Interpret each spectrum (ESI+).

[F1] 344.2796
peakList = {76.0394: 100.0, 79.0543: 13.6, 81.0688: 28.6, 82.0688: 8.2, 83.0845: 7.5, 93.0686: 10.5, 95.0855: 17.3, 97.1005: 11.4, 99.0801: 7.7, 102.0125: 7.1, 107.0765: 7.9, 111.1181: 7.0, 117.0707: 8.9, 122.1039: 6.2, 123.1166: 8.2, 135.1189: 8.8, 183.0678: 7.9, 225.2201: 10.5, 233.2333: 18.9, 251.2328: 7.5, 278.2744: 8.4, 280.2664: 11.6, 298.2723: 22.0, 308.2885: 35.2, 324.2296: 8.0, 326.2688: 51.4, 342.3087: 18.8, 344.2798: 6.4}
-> Ion formula C19H38NO4+; adduct and structure open. Likely class: Carboxylic acids and derivatives. Retention time: 284 s.
Peak formulas, by exact mass: 344.2798 precursor; 326.2688 C19H36NO3+ (H2O lost); 298.2723 C18H36NO2+ (CH2O2 lost); 225.2201 C15H29O+; 123.1166 C9H15+; 99.0801 C6H11O+; 97.1005 C7H13+; 95.0855 C7H11+; 83.0845 C6H11+; 81.0688 C6H9+; 79.0543 C6H7+; 76.0394 C2H6NO2+

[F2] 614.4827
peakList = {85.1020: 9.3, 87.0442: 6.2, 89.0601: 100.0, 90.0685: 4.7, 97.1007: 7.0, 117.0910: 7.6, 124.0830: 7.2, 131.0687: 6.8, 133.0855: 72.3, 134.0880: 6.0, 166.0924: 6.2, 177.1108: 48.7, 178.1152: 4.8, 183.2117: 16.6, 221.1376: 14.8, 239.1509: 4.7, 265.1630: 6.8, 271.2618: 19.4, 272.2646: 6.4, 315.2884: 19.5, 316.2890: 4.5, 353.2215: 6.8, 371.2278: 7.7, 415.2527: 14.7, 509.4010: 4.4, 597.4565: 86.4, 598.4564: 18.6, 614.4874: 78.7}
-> Level 3: related to the [M+NH4]+ ion of Polidocanol, CCCCCCCCCCCCOCCOCCOCCOCCOCCOCCOCCOCCOCCO, with +CH2 (+14.0157 Da). Likely C31H64O10, observed as [M+NH4]+. Treat the relationship as a lead only. Retention time: 293 s.
Peak formulas, by exact mass: 614.4874 precursor; 597.4565 C31H65O10+ (NH3 lost); 415.2527 C18H39O10+; 371.2278 C16H35O9+; 315.2884 C19H39O3+; 271.2618 C17H35O2+; 265.1630 C12H25O6+; 221.1376 C10H21O5+; 133.0855 C6H13O3+; 117.0910 C6H13O2+; 97.1007 C7H13+; 89.0601 C4H9O2+; 87.0442 C4H7O2+; 85.1020 C6H13+

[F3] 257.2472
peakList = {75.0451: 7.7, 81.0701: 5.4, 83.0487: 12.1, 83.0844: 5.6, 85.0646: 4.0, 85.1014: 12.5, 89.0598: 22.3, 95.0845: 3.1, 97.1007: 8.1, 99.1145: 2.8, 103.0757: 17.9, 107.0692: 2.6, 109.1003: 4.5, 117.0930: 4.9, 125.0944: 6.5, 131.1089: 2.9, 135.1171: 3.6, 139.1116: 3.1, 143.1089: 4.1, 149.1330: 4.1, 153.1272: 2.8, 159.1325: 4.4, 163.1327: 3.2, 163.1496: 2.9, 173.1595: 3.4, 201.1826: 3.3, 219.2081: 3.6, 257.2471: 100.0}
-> Ion formula C16H33O2+; adduct and structure open. Likely class: Fatty Acyls. Retention time: 389 s.
Peak formulas, by exact mass: 257.2471 precursor; 139.1116 C9H15O+; 135.1171 C10H15+; 109.1003 C8H13+; 103.0757 C5H11O2+; 97.1007 C7H13+; 95.0845 C7H11+; 85.1014 C6H13+; 85.0646 C5H9O+; 83.0844 C6H11+; 83.0487 C5H7O+; 81.0701 C6H9+
Possible structures for C16H32O2 [M+H]+ (probability): Methyl pentadecanoate, CCCCCCCCCCCCCCC(=O)OC 25%; other 75%

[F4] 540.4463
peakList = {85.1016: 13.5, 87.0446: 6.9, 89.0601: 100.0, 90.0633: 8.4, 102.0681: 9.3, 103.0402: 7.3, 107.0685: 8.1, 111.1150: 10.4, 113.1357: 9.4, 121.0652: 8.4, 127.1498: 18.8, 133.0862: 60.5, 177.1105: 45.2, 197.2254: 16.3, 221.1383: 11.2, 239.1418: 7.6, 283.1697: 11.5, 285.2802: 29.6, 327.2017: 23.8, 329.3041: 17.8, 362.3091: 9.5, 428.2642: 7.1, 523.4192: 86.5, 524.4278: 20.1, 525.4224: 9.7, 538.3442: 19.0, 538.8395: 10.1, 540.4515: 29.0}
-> C28H62NO8+; most likely C28H58O8 as [M+NH4]+. No structure assigned. Likely class: Organooxygen compounds. Retention time: 322 s.
Peak formulas, by exact mass: 540.4515 precursor; 523.4192 C28H59O8+ (NH3 lost); 327.2017 C14H31O8+; 197.2254 C14H29+; 121.0652 C8H9O+; 87.0446 C4H7O2+; 85.1016 C6H13+
Possible structures for C28H58O8 [M+NH4]+ (probability): CCCCCCCCCCCCCCOCCOCCOCCOCCOCCOCCOCCO 52%; other 48%

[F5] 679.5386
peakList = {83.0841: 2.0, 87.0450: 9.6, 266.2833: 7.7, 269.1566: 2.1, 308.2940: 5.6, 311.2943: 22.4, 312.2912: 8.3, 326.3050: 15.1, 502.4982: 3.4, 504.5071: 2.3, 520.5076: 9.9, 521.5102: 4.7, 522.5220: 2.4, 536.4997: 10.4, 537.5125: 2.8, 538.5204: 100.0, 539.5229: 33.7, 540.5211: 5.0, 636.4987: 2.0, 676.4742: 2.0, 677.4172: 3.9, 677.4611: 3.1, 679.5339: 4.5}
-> Lipid PE-Cer 34:0;O3 (C36H75N2O7P, [M+H]+); chains and positions are not fixed. Retention time: 404 s.
Peak formulas, by exact mass: 679.5339 precursor; 538.5204 C34H68NO3+; 520.5076 C34H66NO2+; 326.3050 C20H40NO2+; 311.2943 C20H39O2+; 308.2940 C20H38NO+; 266.2833 C18H36N+

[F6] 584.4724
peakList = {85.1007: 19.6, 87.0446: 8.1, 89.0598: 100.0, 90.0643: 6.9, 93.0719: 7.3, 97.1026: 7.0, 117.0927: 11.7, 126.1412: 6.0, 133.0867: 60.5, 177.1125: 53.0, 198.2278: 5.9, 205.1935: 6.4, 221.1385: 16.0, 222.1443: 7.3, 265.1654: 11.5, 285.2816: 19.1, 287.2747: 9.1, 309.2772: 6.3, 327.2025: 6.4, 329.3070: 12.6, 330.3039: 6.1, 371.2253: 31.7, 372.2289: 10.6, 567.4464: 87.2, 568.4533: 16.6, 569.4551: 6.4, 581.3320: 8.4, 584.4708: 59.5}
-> C30H66NO9+; most likely C30H62O9 as [M+NH4]+. No structure assigned. Likely class: Organooxygen compounds. Retention time: 316 s.
Peak formulas, by exact mass: 584.4708 precursor; 567.4464 C30H63O9+ (NH3 lost); 371.2253 C16H35O9+; 327.2025 C14H31O8+; 309.2772 C20H37O2+; 265.1654 C12H25O6+; 221.1385 C10H21O5+; 177.1125 C8H17O4+; 89.0598 C4H9O2+; 87.0446 C4H7O2+; 85.1007 C6H13+
Possible structures for C30H62O9 [M+NH4]+ (probability): CCCCCCCCCCCCCCOCCOCCOCCOCCOCCOCCOCCOCCO 51%; other 49%

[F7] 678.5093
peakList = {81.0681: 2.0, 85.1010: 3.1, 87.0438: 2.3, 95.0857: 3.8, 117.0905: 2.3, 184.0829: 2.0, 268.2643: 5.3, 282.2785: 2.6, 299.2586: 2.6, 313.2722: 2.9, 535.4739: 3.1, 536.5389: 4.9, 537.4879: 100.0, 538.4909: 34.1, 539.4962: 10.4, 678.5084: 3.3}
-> Level 3: PE 31:0 | C36H72NO8P | [M+H]+. Retention time: 708 s.
Peak formulas, by exact mass: 678.5084 precursor; 537.4879 C34H65O4+; 536.5389 C35H70NO2+; 268.2643 C17H34NO+

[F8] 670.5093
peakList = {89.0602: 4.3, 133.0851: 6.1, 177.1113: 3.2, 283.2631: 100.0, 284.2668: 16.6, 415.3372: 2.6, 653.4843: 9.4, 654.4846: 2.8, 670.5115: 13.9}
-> C34H72NO11+; most likely C34H68O11 as [M+NH4]+. No structure assigned. Likely class: Fatty Acyls. Retention time: 335 s.
Peak formulas, by exact mass: 670.5115 precursor; 653.4843 C34H69O11+ (NH3 lost); 283.2631 C18H35O2+; 133.0851 C6H13O3+; 89.0602 C4H9O2+
Possible structures for C34H68O11 [M+NH4]+ (probability): CCCCCCCCCCCCCCCC(=O)OCCOCCOCCOCCOCCOCCOCCOCCOCCO 62%; other 38%

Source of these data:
Species: Homo sapiens
MS platform: maXis
Run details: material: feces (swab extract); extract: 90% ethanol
Title: AMG 500 09202016
Tags: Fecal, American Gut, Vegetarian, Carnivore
